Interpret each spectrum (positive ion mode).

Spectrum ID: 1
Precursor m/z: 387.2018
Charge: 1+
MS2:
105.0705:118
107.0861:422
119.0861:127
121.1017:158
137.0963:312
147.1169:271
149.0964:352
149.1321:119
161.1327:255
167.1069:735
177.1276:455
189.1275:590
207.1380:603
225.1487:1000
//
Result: Likely formula C19H30O8 ([M+H]+, ion C19H31O8+). tR 1.3 min.
Assigned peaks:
- m/z 225.1487 C13H21O3+ (C6H10O5 lost)
- m/z 207.1380 C13H19O2+ (C6H12O6 lost)
- m/z 189.1275 C13H17O+ (C6H14O7 lost)
- m/z 177.1276 C12H17O+
- m/z 167.1069 C10H15O2+
- m/z 161.1327 C12H17+
- m/z 149.1321 C11H17+
- m/z 149.0964 C10H13O+
- m/z 147.1169 C11H15+
- m/z 137.0963 C9H13O+
- m/z 121.1017 C9H13+
- m/z 119.0861 C9H11+
- m/z 107.0861 C8H11+
- m/z 105.0705 C8H9+

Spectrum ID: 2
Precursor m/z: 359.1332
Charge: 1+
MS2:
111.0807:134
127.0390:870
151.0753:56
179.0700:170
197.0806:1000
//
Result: [M+H]+ of sweroside (C16H22O9); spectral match. C=CC1C(OC2OC(CO)C(O)C(O)C2O)OC=C2C(=O)OCCC21 A positional isomer or stereoisomer could give the same spectrum. tR 1.3 min.
Assigned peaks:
- m/z 197.0806 C10H13O4+ (C6H10O5 lost)
- m/z 179.0700 C10H11O3+ (C6H12O6 lost)
- m/z 151.0753 C9H11O2+
- m/z 127.0390 C6H7O3+
- m/z 111.0807 C7H11O+

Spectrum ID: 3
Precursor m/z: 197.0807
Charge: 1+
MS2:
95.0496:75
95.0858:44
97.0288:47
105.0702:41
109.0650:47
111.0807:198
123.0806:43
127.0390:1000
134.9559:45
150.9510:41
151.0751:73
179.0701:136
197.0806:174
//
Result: Ion formula C10H13O4+; adduct and structure open. Co-elutes with scan 2, which gives this ion as a fragment: possibly formed in the source. tR 1.3 min.
Assigned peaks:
- m/z 197.0806 C10H13O4+ (precursor)
- m/z 179.0701 C10H11O3+ (H2O lost)
- m/z 151.0751 C9H11O2+ (CH2O2 lost)
- m/z 127.0390 C6H7O3+ (C4H6O lost)
- m/z 123.0806 C8H11O+ (C2H2O3 lost)
- m/z 111.0807 C7H11O+ (C3H2O3 lost)
- m/z 109.0650 C7H9O+ (C3H4O3 lost)
- m/z 105.0702 C8H9+ (C2H4O4 lost)
- m/z 97.0288 C5H5O2+ (C5H8O2 lost)
- m/z 95.0858 C7H11+ (C3H2O4 lost)
- m/z 95.0496 C6H7O+ (C4H6O3 lost)

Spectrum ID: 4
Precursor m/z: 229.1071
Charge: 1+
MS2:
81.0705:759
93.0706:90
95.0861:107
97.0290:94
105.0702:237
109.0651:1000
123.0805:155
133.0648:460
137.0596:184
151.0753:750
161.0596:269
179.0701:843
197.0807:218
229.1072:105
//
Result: Likely formula C11H16O5 ([M+H]+, ion C11H17O5+). tR 1.4 min.
Chance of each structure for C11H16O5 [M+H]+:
- COC(=O)C1C(O)OC2OCC3CCC1C32 (19%)
- loganetin, COC(=O)C1=COC(O)C2C1CC(O)C2C (13%)
- 7-Deoxy-10-hydroxyloganetin, COC(=O)C1=COC(O)C2C(CO)CCC12 (4%)
- other (64%)
Assigned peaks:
- m/z 229.1072 C11H17O5+ (precursor)
- m/z 197.0807 C10H13O4+ (CH4O lost)
- m/z 179.0701 C10H11O3+ (CH6O2 lost)
- m/z 161.0596 C10H9O2+ (CH8O3 lost)
- m/z 151.0753 C9H11O2+ (C2H6O3 lost)
- m/z 137.0596 C8H9O2+ (C3H8O3 lost)
- m/z 133.0648 C9H9O+ (C2H8O4 lost)
- m/z 123.0805 C8H11O+ (C3H6O4 lost)
- m/z 109.0651 C7H9O+ (C4H8O4 lost)
- m/z 105.0702 C8H9+ (C3H8O5 lost)
- m/z 97.0290 C5H5O2+ (C6H12O3 lost)
- m/z 95.0861 C7H11+ (C4H6O5 lost)
- m/z 93.0706 C7H9+ (C4H8O5 lost)
- m/z 81.0705 C6H9+ (C5H8O5 lost)

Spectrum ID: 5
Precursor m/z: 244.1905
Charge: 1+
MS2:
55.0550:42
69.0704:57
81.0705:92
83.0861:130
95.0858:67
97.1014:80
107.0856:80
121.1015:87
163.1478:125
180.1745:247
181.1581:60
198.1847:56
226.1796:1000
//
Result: Likely formula C13H25NO3 ([M+H]+, ion C13H26NO3+). tR 2.8 min.
Chance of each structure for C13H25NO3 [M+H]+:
- 13-amino-13-oxotridecanoic acid, NC(=O)CCCCCCCCCCCC(=O)O (in silico) (21%)
- other (79%)
Assigned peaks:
- m/z 226.1796 C13H24NO2+ (H2O lost)
- m/z 198.1847 C12H24NO+ (CH2O2 lost)
- m/z 181.1581 C12H21O+ (CH5NO2 lost)
- m/z 180.1745 C12H22N+ (CH2O2 + H2O lost)
- m/z 163.1478 C12H19+ (CH7NO3 lost)
- m/z 121.1015 C9H13+ (C4H13NO3 lost)
- m/z 107.0856 C8H11+ (C5H15NO3 lost)
- m/z 97.1014 C7H13+ (C6H13NO3 lost)
- m/z 95.0858 C7H11+ (C6H15NO3 lost)
- m/z 83.0861 C6H11+ (C7H15NO3 lost)
- m/z 81.0705 C6H9+ (C7H17NO3 lost)
- m/z 69.0704 C5H9+ (C8H17NO3 lost)
- m/z 55.0550 C4H7+ (C9H19NO3 lost)

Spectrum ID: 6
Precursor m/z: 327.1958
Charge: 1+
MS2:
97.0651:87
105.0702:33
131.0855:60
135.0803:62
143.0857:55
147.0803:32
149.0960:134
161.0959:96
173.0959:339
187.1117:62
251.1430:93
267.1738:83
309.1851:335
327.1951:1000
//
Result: Ion formula C21H27O3+; adduct and structure open. tR 3.0 min.
Assigned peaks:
- m/z 327.1951 C21H27O3+ (precursor)
- m/z 309.1851 C21H25O2+ (H2O lost)
- m/z 267.1738 C19H23O+ (C2H4O2 lost)
- m/z 251.1430 C18H19O+ (C3H8O2 lost)
- m/z 187.1117 C13H15O+ (C8H12O2 lost)
- m/z 173.0959 C12H13O+ (C9H14O2 lost)
- m/z 161.0959 C11H13O+ (C10H14O2 lost)
- m/z 149.0960 C10H13O+ (C11H14O2 lost)
- m/z 147.0803 C10H11O+ (C11H16O2 lost)
- m/z 143.0857 C11H11+ (C10H16O3 lost)
- m/z 135.0803 C9H11O+ (C12H16O2 lost)
- m/z 131.0855 C10H11+ (C11H16O3 lost)
- m/z 105.0702 C8H9+
- m/z 97.0651 C6H9O+

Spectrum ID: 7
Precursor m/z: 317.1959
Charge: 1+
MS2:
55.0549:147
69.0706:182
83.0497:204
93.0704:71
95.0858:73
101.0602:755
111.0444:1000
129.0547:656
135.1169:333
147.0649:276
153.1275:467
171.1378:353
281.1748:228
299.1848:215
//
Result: Likely formula C16H28O6 ([M+H]+, ion C16H29O6+). tR 3.3 min.
Assigned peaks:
- m/z 299.1848 C16H27O5+ (H2O lost)
- m/z 281.1748 C16H25O4+ (2 H2O lost)
- m/z 171.1378 C10H19O2+ (C6H10O4 lost)
- m/z 153.1275 C10H17O+ (C6H12O5 lost)
- m/z 147.0649 C6H11O4+ (C10H18O2 lost)
- m/z 135.1169 C10H15+ (C6H14O6 lost)
- m/z 129.0547 C6H9O3+ (C10H20O3 lost)
- m/z 111.0444 C6H7O2+
- m/z 101.0602 C5H9O2+
- m/z 95.0858 C7H11+
- m/z 93.0704 C7H9+
- m/z 83.0497 C5H7O+
- m/z 69.0706 C5H9+
- m/z 55.0549 C4H7+

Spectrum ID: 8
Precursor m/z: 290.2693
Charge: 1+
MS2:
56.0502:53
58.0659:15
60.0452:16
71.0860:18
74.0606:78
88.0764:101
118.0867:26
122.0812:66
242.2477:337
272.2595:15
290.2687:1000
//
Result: Ion formula C16H36NO3+; adduct and structure open. Class: Organonitrogen compounds. tR 3.5 min.
Assigned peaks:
- m/z 290.2687 C16H36NO3+ (precursor)
- m/z 272.2595 C16H34NO2+ (H2O lost)
- m/z 242.2477 C15H32NO+ (CH4O2 lost)
- m/z 122.0812 C4H12NO3+ (C12H24 lost)
- m/z 118.0867 C5H12NO2+ (C11H24O lost)
- m/z 88.0764 C4H10NO+
- m/z 74.0606 C3H8NO+
- m/z 71.0860 C5H11+
- m/z 60.0452 C2H6NO+
- m/z 58.0659 C3H8N+
- m/z 56.0502 C3H6N+

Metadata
Organism or sample type: Geissospermum laeve
MS platform: Q Exactive
Run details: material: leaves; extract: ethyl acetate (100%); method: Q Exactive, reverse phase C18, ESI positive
Data set: sdiv ecometabolomics toydataset
Repository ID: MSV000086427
